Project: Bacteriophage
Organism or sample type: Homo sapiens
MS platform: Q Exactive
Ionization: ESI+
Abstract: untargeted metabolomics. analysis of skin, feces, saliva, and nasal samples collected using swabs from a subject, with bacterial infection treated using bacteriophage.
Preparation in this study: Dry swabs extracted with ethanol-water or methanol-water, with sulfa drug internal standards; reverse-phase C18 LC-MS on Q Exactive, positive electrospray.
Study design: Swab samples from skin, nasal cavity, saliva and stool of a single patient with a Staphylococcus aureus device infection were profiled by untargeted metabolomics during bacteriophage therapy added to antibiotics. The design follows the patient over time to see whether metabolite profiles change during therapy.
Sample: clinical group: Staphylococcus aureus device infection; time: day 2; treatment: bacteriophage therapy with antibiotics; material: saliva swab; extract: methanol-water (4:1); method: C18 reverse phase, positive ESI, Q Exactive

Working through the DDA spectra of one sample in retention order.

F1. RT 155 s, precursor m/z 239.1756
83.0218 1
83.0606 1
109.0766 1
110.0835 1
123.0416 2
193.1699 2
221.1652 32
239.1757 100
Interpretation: Ion C13H23N2O2+, likely [M+H]+ of C13H22N2O2; structure open.
Peak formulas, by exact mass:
193.1699 C12H21N2+ (loss of CH2O2)
221.1652 C13H21N2O+ (loss of H2O)
239.1757 C13H23N2O2+ precursor

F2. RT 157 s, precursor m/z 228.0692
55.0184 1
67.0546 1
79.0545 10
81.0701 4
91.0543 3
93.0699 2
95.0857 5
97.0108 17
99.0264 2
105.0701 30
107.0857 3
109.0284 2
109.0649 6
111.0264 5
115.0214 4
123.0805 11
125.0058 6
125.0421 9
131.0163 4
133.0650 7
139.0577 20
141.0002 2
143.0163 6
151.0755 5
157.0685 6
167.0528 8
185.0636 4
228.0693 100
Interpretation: Ion formula probably C10H14NO3S+.
Peak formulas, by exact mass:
55.0184 C3H3O+
67.0546 C5H7+
79.0545 C6H7+
81.0701 C6H9+
91.0543 C7H7+
93.0699 C7H9+
95.0857 C7H11+
97.0108 C5H5S+
99.0264 C5H7S+
105.0701 C8H9+
107.0857 C8H11+
109.0284 C6H5O2+
109.0649 C7H9O+
111.0264 C6H7S+
115.0214 C5H7OS+
123.0805 C8H11O+
125.0058 C6H5OS+
125.0421 C7H9S+
131.0163 C5H7O2S+ (loss of C5H7NO)
133.0650 C9H9O+ (loss of CH5NO2S)
139.0577 C8H11S+ (loss of C2H3NO3)
141.0002 C6H5O2S+ (loss of C4H9NO)
143.0163 C6H7O2S+ (loss of C4H7NO)
151.0755 C9H11O2+ (loss of CH3NOS)
157.0685 C8H13OS+ (loss of C2HNO2)
167.0528 C9H11OS+ (loss of CH3NO2)
185.0636 C9H13O2S+ (loss of HNCO)
228.0693 C10H14NO3S+ precursor

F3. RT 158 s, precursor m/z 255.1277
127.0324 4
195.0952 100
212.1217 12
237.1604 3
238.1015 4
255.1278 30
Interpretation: Ion C11H19N4OS+, likely [M+H]+ of C11H18N4OS; structure open.
Peak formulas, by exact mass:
127.0324 C5H7N2S+
195.0952 C10H15N2S+ (loss of CH4N2O)
212.1217 C10H18N3S+ (loss of HNCO)
238.1015 C11H16N3OS+ (loss of NH3)
255.1278 C11H19N4OS+ precursor
Structure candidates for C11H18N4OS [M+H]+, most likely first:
CCCC1(NC(N)=O)CCc2nc(N)sc2C1 (in silico) 11%
something else 89%
